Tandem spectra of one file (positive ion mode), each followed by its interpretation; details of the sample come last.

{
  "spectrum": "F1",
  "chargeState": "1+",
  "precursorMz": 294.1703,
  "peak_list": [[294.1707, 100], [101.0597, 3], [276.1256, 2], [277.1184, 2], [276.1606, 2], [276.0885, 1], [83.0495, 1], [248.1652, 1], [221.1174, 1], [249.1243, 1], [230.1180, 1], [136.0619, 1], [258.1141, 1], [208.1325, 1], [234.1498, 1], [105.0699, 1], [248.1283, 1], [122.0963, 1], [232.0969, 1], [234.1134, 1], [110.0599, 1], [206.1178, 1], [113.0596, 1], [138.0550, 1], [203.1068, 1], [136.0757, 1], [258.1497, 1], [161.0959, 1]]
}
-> The ion is C16H24NO4+. RT = 2.2 min.
Annotated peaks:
  294.1707 C16H24NO4+ (precursor)
  258.1497 C16H20NO2+ (loss of 2 H2O)
  248.1652 C15H22NO2+ (loss of CH2O2)
  248.1283 C14H18NO3+ (loss of C2H6O)
  232.0969 C13H14NO3+ (loss of C3H10O)
  230.1180 C14H16NO2+ (loss of C2H8O2)
  221.1174 C13H17O3+ (loss of C3H7NO)
  208.1325 C12H18NO2+ (loss of C4H6O2)
  206.1178 C12H16NO2+ (loss of C4H8O2)
  203.1068 C13H15O2+ (loss of C3H9NO2)
  161.0959 C11H13O+
  138.0550 C7H8NO2+
  136.0757 C8H10NO+
  122.0963 C8H12N+
  113.0596 C6H9O2+
  110.0599 C6H8NO+
  105.0699 C8H9+
  101.0597 C5H9O2+
  83.0495 C5H7O+

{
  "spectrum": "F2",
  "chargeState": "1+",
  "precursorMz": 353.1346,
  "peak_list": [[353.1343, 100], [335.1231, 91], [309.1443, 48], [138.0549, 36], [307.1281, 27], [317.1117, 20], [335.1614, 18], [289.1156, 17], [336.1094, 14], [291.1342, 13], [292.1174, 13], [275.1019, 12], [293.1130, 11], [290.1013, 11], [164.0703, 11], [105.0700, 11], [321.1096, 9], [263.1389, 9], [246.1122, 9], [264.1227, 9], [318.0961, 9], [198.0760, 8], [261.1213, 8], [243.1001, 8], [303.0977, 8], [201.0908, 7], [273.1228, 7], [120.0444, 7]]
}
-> The ion is C16H21N2O7+. RT = 2.2 min.
Annotated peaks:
  353.1343 C16H21N2O7+ (precursor)
  335.1231 C16H19N2O6+ (loss of H2O)
  309.1443 C15H21N2O5+ (loss of CO2)
  307.1281 C15H19N2O5+ (loss of CH2O2)
  303.0977 C15H15N2O5+ (loss of CH6O2)
  293.1130 C14H17N2O5+ (loss of C2H4O2)
  292.1174 C15H18NO5+ (loss of CH3NO2)
  291.1342 C15H19N2O4+ (loss of CH2O3)
  290.1013 C15H16NO5+ (loss of CH5NO2)
  289.1156 C12H19NO7+•
  275.1019 C14H15N2O4+ (loss of C2H6O3)
  273.1228 C15H17N2O3+ (loss of CH4O4)
  264.1227 C14H18NO4+ (loss of C2H3NO3)
  263.1389 C14H19N2O3+ (loss of C2H2O4)
  246.1122 C14H16NO3+
  201.0908 C13H13O2+
  198.0760 C9H12NO4+
  164.0703 C9H10NO2+
  138.0549 C7H8NO2+
  120.0444 C7H6NO+
  105.0700 C8H9+

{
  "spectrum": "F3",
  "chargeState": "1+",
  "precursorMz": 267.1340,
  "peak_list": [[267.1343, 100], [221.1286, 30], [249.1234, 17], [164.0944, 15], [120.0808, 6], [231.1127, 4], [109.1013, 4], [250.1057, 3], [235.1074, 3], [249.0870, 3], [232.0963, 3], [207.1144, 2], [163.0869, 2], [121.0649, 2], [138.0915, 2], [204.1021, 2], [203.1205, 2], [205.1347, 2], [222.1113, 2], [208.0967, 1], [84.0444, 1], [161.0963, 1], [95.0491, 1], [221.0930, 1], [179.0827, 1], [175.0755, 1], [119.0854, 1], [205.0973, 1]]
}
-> C13H19N2O4+; most likely C13H18N2O4 as [M+H]+. No structure assigned. RT = 2.3 min.
Annotated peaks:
  267.1343 C13H19N2O4+ (precursor)
  249.1234 C13H17N2O3+ (loss of H2O)
  235.1074 C12H15N2O3+ (loss of CH4O)
  232.0963 C13H14NO3+ (loss of H2O + NH3)
  231.1127 C13H15N2O2+ (loss of 2 H2O)
  221.1286 C12H17N2O2+ (loss of CH2O2)
  208.0967 C11H14NO3+ (loss of C2H5NO)
  204.1021 C12H14NO2+ (loss of CH5NO2)
  164.0944 C9H12N2O+•
  163.0869 C9H11N2O+
  161.0963 C11H13O+
  138.0915 C8H12NO+
  121.0649 C8H9O+
  120.0808 C8H10N+
  109.1013 C8H13+
  95.0491 C6H7O+
  84.0444 C4H6NO+

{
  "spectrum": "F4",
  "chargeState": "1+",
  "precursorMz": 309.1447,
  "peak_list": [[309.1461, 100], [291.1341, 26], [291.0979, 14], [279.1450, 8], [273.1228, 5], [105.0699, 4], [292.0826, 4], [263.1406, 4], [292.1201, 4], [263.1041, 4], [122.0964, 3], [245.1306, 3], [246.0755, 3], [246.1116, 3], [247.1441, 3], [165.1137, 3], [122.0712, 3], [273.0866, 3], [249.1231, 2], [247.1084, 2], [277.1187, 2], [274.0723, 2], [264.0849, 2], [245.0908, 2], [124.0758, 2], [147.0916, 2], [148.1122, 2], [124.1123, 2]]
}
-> The ion is C15H21N2O5+. RT = 2.3 min.
Annotated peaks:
  309.1461 C15H21N2O5+ (precursor)
  291.1341 C15H19N2O4+ (loss of H2O)
  277.1187 C14H17N2O4+ (loss of CH4O)
  273.1228 C15H17N2O3+ (loss of 2 H2O)
  249.1231 C13H17N2O3+ (loss of C2H4O2)
  247.1441 C14H19N2O2+ (loss of CH2O3)
  247.1084 C13H15N2O3+ (loss of C2H6O2)
  246.1116 C14H16NO3+ (loss of CH5NO2)
  246.0755 C13H12NO4+ (loss of C2H9NO)
  148.1122 C10H14N+
  147.0916 C9H11N2+
  124.1123 C8H14N+
  124.0758 C7H10NO+
  122.0964 C8H12N+
  105.0699 C8H9+

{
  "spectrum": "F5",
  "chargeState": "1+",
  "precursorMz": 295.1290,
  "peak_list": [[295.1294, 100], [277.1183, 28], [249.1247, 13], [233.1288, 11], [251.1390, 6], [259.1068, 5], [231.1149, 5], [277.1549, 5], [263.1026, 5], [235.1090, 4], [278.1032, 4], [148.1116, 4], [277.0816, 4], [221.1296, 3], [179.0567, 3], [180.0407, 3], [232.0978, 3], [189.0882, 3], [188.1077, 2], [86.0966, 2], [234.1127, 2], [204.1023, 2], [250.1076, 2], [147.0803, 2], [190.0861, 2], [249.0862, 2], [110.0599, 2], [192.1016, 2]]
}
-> The ion is C14H19N2O5+. RT = 2.3 min.
Annotated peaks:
  295.1294 C14H19N2O5+ (precursor)
  278.1032 C14H16NO5+ (loss of NH3)
  277.1183 C14H17N2O4+ (loss of H2O)
  263.1026 C13H15N2O4+ (loss of CH4O)
  259.1068 C14H15N2O3+ (loss of 2 H2O)
  251.1390 C13H19N2O3+ (loss of CO2)
  250.1076 C13H16NO4+ (loss of CH3NO)
  249.0862 C12H13N2O4+ (loss of C2H6O)
  234.1127 C13H16NO3+ (loss of CH3NO2)
  233.1288 C13H17N2O2+ (loss of CH2O3)
  204.1023 C12H14NO2+ (loss of C2H5NO3)
  192.1016 C11H14NO2+
  190.0861 C11H12NO2+
  188.1077 C12H14NO+
  180.0407 C9H8O4+•
  179.0567 C9H9NO3+•
  148.1116 C10H14N+
  147.0803 C10H11O+
  110.0599 C6H8NO+
  86.0966 C5H12N+

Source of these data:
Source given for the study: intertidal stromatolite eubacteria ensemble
Mass spectrometer: Q Exactive
Sample metadata: method: C18 reverse phase, positive ESI, Q Exactive; setting: marine water; material: pool water (dissolved organic matter); site: S9
Project: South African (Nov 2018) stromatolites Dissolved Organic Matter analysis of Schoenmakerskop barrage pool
